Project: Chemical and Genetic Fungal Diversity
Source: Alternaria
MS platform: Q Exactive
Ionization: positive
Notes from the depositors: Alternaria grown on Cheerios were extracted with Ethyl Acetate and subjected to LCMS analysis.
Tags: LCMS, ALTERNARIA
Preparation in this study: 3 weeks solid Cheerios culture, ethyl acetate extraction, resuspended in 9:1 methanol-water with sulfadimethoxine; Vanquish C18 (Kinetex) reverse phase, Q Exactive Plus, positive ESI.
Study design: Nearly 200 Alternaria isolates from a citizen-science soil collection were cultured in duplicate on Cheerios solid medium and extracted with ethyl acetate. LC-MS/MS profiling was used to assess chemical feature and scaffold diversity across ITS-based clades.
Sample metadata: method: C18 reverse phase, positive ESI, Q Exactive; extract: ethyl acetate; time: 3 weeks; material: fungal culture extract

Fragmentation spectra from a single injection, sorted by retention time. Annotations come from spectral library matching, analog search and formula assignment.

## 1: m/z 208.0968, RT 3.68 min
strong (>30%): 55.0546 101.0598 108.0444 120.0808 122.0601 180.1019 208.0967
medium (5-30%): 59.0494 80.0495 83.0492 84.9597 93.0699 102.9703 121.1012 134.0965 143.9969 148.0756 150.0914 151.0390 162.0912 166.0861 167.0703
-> Composition C11H14NO3+; not identified further. (p = 0.99).
Possible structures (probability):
  5-[2-formyl-5-(hydroxymethyl)pyrrol-1-yl]pentanoic acid, O=Cc1ccc(CO)n1CCCCC(=O)O as [M+H-H2O]+ (in silico) 6%
  CC(C)C1C(=O)OCc2ccc(C=O)n21 as [M+H]+ 6%
  CC(CC(=O)O)Cn1c(C=O)ccc1CO as [M+H-H2O]+ (in silico) 3%
  something else 85%
Fragment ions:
  m/z 208.0967 precursor
  m/z 180.1019 C10H14NO2+ (CO lost)
  m/z 167.0703 C9H11O3+ (C2H3N lost)
  m/z 166.0861 C9H12NO2+ (C2H2O lost)
  m/z 162.0912 C10H12NO+ (CH2O2 lost)
  m/z 151.0390 C8H7O3+ (C3H7N lost)
  m/z 150.0914 C9H12NO+ (C2H2O2 lost)
  m/z 148.0756 C9H10NO+ (C2H4O2 lost)
  m/z 134.0965 C9H12N+ (C2H2O3 lost)
  m/z 122.0601 C7H8NO+ (C4H6O2 lost)
  m/z 121.1012 C9H13+ (C2HNO3 lost)
  m/z 120.0808 C8H10N+ (C3H4O3 lost)
  m/z 108.0444 C6H6NO+
  m/z 101.0598 C5H9O2+
  m/z 93.0699 C7H9+
  m/z 83.0492 C5H7O+
  m/z 80.0495 C5H6N+
  m/z 59.0494 C3H7O+
  m/z 55.0546 C4H7+

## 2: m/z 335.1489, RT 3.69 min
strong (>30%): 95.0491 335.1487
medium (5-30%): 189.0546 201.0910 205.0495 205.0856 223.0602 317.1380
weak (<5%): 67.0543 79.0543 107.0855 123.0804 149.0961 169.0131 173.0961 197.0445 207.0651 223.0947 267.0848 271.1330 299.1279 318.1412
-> Composition C18H23O6+; not identified further. (p = 0.99).
Fragment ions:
  m/z 335.1487 precursor
  m/z 317.1380 C18H21O5+ (H2O lost)
  m/z 299.1279 C18H19O4+ (2 H2O lost)
  m/z 223.0602 C11H11O5+
  m/z 207.0651 C11H11O4+
  m/z 205.0856 C12H13O3+
  m/z 205.0495 C11H9O4+
  m/z 201.0910 C13H13O2+
  m/z 197.0445 C9H9O5+
  m/z 189.0546 C11H9O3+
  m/z 173.0961 C12H13O+
  m/z 169.0131 C7H5O5+
  m/z 149.0961 C10H13O+
  m/z 123.0804 C8H11O+
  m/z 107.0855 C8H11+
  m/z 95.0491 C6H7O+
  m/z 79.0543 C6H7+
  m/z 67.0543 C5H7+

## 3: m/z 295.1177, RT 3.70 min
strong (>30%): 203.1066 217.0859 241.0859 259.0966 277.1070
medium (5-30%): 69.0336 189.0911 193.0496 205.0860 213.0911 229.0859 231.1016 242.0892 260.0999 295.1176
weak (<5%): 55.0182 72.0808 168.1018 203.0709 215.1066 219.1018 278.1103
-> Composition C15H19O6+; not identified further. (p = 1.00).
Fragment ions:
  m/z 295.1176 precursor
  m/z 277.1070 C15H17O5+ (H2O lost)
  m/z 259.0966 C15H15O4+ (2 H2O lost)
  m/z 241.0859 C15H13O3+ (3 H2O lost)
  m/z 231.1016 C14H15O3+ (CH2O2 + H2O lost)
  m/z 229.0859 C14H13O3+ (CH6O3 lost)
  m/z 217.0859 C13H13O3+ (C2H6O3 lost)
  m/z 215.1066 C14H15O2+ (CH4O4 lost)
  m/z 213.0911 C14H13O2+ (CH6O4 lost)
  m/z 205.0860 C12H13O3+ (C3H6O3 lost)
  m/z 203.1066 C13H15O2+ (C2H4O4 lost)
  m/z 193.0496 C10H9O4+
  m/z 189.0911 C12H13O2+
  m/z 69.0336 C4H5O+
  m/z 55.0182 C3H3O+

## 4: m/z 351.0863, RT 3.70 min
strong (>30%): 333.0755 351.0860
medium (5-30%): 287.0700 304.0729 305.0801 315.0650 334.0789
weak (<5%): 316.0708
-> Composition C20H15O6+; not identified further. (p = 1.00).
Fragment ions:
  m/z 351.0860 precursor
  m/z 333.0755 C20H13O5+ (H2O lost)
  m/z 315.0650 C20H11O4+ (2 H2O lost)
  m/z 305.0801 C19H13O4+ (CH2O2 lost)
  m/z 304.0729 C19H12O4+•
  m/z 287.0700 C19H11O3+ (CH2O2 + H2O lost)

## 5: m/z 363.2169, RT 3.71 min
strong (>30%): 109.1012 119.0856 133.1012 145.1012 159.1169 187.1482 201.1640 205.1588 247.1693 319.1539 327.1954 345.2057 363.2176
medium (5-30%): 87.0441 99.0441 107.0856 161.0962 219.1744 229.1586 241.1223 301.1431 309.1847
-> Composition C21H31O5+; not identified further. (p = 1.00).
Fragment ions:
  m/z 363.2176 precursor
  m/z 345.2057 C21H29O4+ (H2O lost)
  m/z 327.1954 C21H27O3+ (2 H2O lost)
  m/z 319.1539 C18H23O5+ (C3H8 lost)
  m/z 309.1847 C21H25O2+ (3 H2O lost)
  m/z 301.1431 C18H21O4+ (C3H10O lost)
  m/z 247.1693 C16H23O2+
  m/z 229.1586 C16H21O+
  m/z 219.1744 C15H23O+
  m/z 205.1588 C14H21O+
  m/z 201.1640 C15H21+
  m/z 187.1482 C14H19+
  m/z 161.0962 C11H13O+
  m/z 159.1169 C12H15+
  m/z 145.1012 C11H13+
  m/z 133.1012 C10H13+
  m/z 119.0856 C9H11+
  m/z 109.1012 C8H13+
  m/z 107.0856 C8H11+
  m/z 99.0441 C5H7O2+
  m/z 87.0441 C4H7O2+

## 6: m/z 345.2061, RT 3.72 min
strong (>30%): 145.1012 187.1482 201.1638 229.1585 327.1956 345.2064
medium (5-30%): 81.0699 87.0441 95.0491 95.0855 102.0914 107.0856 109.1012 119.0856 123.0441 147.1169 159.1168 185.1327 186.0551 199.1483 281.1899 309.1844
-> Composition C21H29O4+; not identified further. (p = 1.00).
Fragment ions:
  m/z 345.2064 precursor
  m/z 327.1956 C21H27O3+ (H2O lost)
  m/z 309.1844 C21H25O2+ (2 H2O lost)
  m/z 281.1899 C20H25O+ (CH2O2 + H2O lost)
  m/z 229.1585 C16H21O+
  m/z 201.1638 C15H21+
  m/z 199.1483 C15H19+
  m/z 187.1482 C14H19+
  m/z 185.1327 C14H17+
  m/z 159.1168 C12H15+
  m/z 147.1169 C11H15+
  m/z 145.1012 C11H13+
  m/z 123.0441 C7H7O2+
  m/z 119.0856 C9H11+
  m/z 109.1012 C8H13+
  m/z 107.0856 C8H11+
  m/z 95.0855 C7H11+
  m/z 95.0491 C6H7O+
  m/z 87.0441 C4H7O2+
  m/z 81.0699 C6H9+

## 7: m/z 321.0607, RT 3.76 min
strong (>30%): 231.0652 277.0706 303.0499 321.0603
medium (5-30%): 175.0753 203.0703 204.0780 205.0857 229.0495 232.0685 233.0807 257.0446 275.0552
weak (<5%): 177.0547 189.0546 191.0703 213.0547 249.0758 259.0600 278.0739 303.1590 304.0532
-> Composition C15H13O8+; not identified further. (p = 1.00).
Fragment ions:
  m/z 321.0603 precursor
  m/z 303.0499 C15H11O7+ (H2O lost)
  m/z 277.0706 C14H13O6+ (CO2 lost)
  m/z 275.0552 C14H11O6+ (CH2O2 lost)
  m/z 257.0446 C14H9O5+ (CH2O2 + H2O lost)
  m/z 233.0807 C13H13O4+ (C2O4 lost)
  m/z 231.0652 C13H11O4+ (C2H2O4 lost)
  m/z 229.0495 C13H9O4+ (C2H4O4 lost)
  m/z 205.0857 C12H13O3+
  m/z 203.0703 C12H11O3+
  m/z 177.0547 C10H9O3+
  m/z 175.0753 C11H11O2+

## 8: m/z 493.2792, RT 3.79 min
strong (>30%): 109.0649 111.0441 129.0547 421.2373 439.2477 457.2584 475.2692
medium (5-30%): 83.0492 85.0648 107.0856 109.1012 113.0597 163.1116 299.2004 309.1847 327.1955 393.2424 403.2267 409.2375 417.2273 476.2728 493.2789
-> Composition C27H41O8+; not identified further. (p = 1.00).
Fragment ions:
  m/z 493.2789 precursor
  m/z 475.2692 C27H39O7+ (H2O lost)
  m/z 457.2584 C27H37O6+ (2 H2O lost)
  m/z 439.2477 C27H35O5+ (3 H2O lost)
  m/z 421.2373 C27H33O4+ (H8O4 lost)
  m/z 417.2273 C24H33O6+ (C3H8O2 lost)
  m/z 409.2375 C26H33O4+ (CH8O4 lost)
  m/z 403.2267 C27H31O3+ (H10O5 lost)
  m/z 393.2424 C26H33O3+
  m/z 327.1955 C21H27O3+
  m/z 299.2004 C20H27O2+
  m/z 163.1116 C11H15O+
  m/z 129.0547 C6H9O3+
  m/z 113.0597 C6H9O2+
  m/z 111.0441 C6H7O2+
  m/z 109.1012 C8H13+
  m/z 109.0649 C7H9O+
  m/z 107.0856 C8H11+
  m/z 85.0648 C5H9O+
  m/z 83.0492 C5H7O+

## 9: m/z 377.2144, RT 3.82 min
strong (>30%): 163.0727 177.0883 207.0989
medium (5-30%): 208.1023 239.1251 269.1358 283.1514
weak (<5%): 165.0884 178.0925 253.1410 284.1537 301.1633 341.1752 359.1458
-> [M+H]+ of C14H28N6O6; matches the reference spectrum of C(OC)N(CO)c1nc(N(COC)COC)nc(N(COC)COC)n1.
Fragment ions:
  m/z 283.1514 C11H19N6O3+ (C3H10O3 lost)
  m/z 207.0989 C8H11N6O+
  m/z 177.0883 C7H9N6+
  m/z 163.0727 C6H7N6+

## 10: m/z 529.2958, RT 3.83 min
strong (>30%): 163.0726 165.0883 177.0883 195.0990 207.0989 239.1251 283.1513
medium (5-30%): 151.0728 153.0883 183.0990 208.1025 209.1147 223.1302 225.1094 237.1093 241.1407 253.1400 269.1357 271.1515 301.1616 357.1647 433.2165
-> Unknown.

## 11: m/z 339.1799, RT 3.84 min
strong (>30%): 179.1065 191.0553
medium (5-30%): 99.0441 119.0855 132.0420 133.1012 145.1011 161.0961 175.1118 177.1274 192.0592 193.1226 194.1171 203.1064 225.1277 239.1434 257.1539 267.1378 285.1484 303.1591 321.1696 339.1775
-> Composition C18H27O6+; not identified further. (p = 0.98).
Fragment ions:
  m/z 339.1775 precursor
  m/z 321.1696 C18H25O5+ (H2O lost)
  m/z 303.1591 C18H23O4+ (2 H2O lost)
  m/z 285.1484 C18H21O3+ (3 H2O lost)
  m/z 267.1378 C18H19O2+ (H8O4 lost)
  m/z 257.1539 C17H21O2+ (CH6O4 lost)
  m/z 239.1434 C17H19O+
  m/z 225.1277 C16H17O+
  m/z 203.1064 C13H15O2+
  m/z 193.1226 C12H17O2+
  m/z 191.0553 C7H11O6+
  m/z 179.1065 C11H15O2+
  m/z 177.1274 C12H17O+
  m/z 175.1118 C12H15O+
  m/z 161.0961 C11H13O+
  m/z 145.1011 C11H13+
  m/z 133.1012 C10H13+
  m/z 119.0855 C9H11+
  m/z 99.0441 C5H7O2+

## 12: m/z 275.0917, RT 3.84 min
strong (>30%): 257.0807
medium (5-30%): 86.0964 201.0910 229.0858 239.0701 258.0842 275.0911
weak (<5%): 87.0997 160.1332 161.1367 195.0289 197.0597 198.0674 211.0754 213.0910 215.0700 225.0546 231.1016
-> Composition C15H15O5+; not identified further. (p = 1.00).
Fragment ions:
  m/z 275.0911 precursor
  m/z 257.0807 C15H13O4+ (H2O lost)
  m/z 239.0701 C15H11O3+ (2 H2O lost)
  m/z 229.0858 C14H13O3+ (CH2O2 lost)
  m/z 211.0754 C14H11O2+ (CH2O2 + H2O lost)
  m/z 201.0910 C13H13O2+ (C2H2O3 lost)

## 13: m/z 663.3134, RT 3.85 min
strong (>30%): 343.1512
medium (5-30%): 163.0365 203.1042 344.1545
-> Composition C36H48NaO10+; not identified further. (p = 0.92).
Fragment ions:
  m/z 343.1512 C18H24NaO5+
  m/z 203.1042 C11H16NaO2+
  m/z 163.0365 C7H8NaO3+

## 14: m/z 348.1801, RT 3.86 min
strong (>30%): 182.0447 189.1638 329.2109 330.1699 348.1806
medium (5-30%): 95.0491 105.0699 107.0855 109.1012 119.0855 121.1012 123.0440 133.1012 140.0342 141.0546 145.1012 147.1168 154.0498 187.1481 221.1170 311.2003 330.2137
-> C19H26NO5+; most likely C19H25NO5 as [M+H]+. No structure assigned. (p = 0.95).
Fragment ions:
  m/z 348.1806 precursor
  m/z 330.1699 C19H24NO4+ (H2O lost)
  m/z 221.1170 C13H17O3+
  m/z 189.1638 C14H21+
  m/z 187.1481 C14H19+
  m/z 182.0447 C8H8NO4+
  m/z 154.0498 C7H8NO3+
  m/z 147.1168 C11H15+
  m/z 145.1012 C11H13+
  m/z 141.0546 C7H9O3+
  m/z 140.0342 C6H6NO3+
  m/z 133.1012 C10H13+
  m/z 123.0440 C7H7O2+
  m/z 121.1012 C9H13+
  m/z 119.0855 C9H11+
  m/z 109.1012 C8H13+
  m/z 107.0855 C8H11+
  m/z 105.0699 C8H9+
  m/z 95.0491 C6H7O+

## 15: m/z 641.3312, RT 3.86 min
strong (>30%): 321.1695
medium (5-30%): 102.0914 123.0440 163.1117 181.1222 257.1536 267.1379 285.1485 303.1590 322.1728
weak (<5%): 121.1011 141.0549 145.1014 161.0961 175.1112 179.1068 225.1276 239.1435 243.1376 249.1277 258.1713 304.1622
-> Composition C36H49O10+; not identified further. (p = 0.93).
Fragment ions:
  m/z 321.1695 C18H25O5+
  m/z 303.1590 C18H23O4+
  m/z 285.1485 C18H21O3+
  m/z 267.1379 C18H19O2+
  m/z 257.1536 C17H21O2+
  m/z 181.1222 C11H17O2+
  m/z 163.1117 C11H15O+
  m/z 161.0961 C11H13O+
  m/z 145.1014 C11H13+
  m/z 123.0440 C7H7O2+

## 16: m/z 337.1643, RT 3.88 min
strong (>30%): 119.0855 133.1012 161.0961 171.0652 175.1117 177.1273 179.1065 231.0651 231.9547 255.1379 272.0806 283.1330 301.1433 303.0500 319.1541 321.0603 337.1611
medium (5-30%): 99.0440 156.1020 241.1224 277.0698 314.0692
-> Unknown.

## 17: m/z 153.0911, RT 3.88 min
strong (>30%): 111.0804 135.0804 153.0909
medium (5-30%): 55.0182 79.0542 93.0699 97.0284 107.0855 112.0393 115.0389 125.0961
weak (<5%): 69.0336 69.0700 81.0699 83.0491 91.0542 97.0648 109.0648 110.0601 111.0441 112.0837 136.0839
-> Composition C9H13O2+; not identified further. (p = 1.00).
Fragment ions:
  m/z 153.0909 precursor
  m/z 135.0804 C9H11O+ (H2O lost)
  m/z 125.0961 C8H13O+ (CO lost)
  m/z 111.0804 C7H11O+ (C2H2O lost)
  m/z 111.0441 C6H7O2+ (C3H6 lost)
  m/z 109.0648 C7H9O+ (C2H4O lost)
  m/z 107.0855 C8H11+ (CH2O2 lost)
  m/z 97.0648 C6H9O+ (C3H4O lost)
  m/z 97.0284 C5H5O2+ (C4H8 lost)
  m/z 93.0699 C7H9+ (C2H4O2 lost)
  m/z 91.0542 C7H7+ (C2H6O2 lost)
  m/z 83.0491 C5H7O+ (C4H6O lost)
  m/z 81.0699 C6H9+ (C3H4O2 lost)
  m/z 79.0542 C6H7+ (C3H6O2 lost)
  m/z 69.0700 C5H9+ (C4H4O2 lost)
  m/z 69.0336 C4H5O+ (C5H8O lost)
  m/z 55.0182 C3H3O+ (C6H10O lost)

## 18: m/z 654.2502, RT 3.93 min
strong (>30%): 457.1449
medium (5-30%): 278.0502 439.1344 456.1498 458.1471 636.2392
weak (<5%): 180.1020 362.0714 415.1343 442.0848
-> Best formula C28H34F3N7O8 as [M+H]+; not identified further.
Fragment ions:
  m/z 636.2392 C28H33F3N7O7+ (H2O lost)
  m/z 278.0502 C8H7F3N5O3+

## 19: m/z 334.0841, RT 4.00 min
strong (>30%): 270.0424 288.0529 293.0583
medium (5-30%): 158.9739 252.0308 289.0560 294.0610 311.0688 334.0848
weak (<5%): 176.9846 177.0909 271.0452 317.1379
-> Unassigned.

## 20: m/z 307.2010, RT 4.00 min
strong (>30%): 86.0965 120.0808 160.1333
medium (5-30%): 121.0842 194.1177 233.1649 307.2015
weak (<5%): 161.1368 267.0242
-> C17H27N2O3+; most likely C17H26N2O3 as [M+H]+. No structure assigned. (p = 0.97).
Possible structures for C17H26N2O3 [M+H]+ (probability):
  CCOC(=O)C(CC(C)C)NC(=O)C(N)Cc1ccccc1 (in silico) 20%
  something else 80%
Fragment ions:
  m/z 307.2015 precursor
  m/z 233.1649 C14H21N2O+ (C3H6O2 lost)
  m/z 194.1177 C11H16NO2+
  m/z 160.1333 C8H18NO2+
  m/z 120.0808 C8H10N+
  m/z 86.0965 C5H12N+
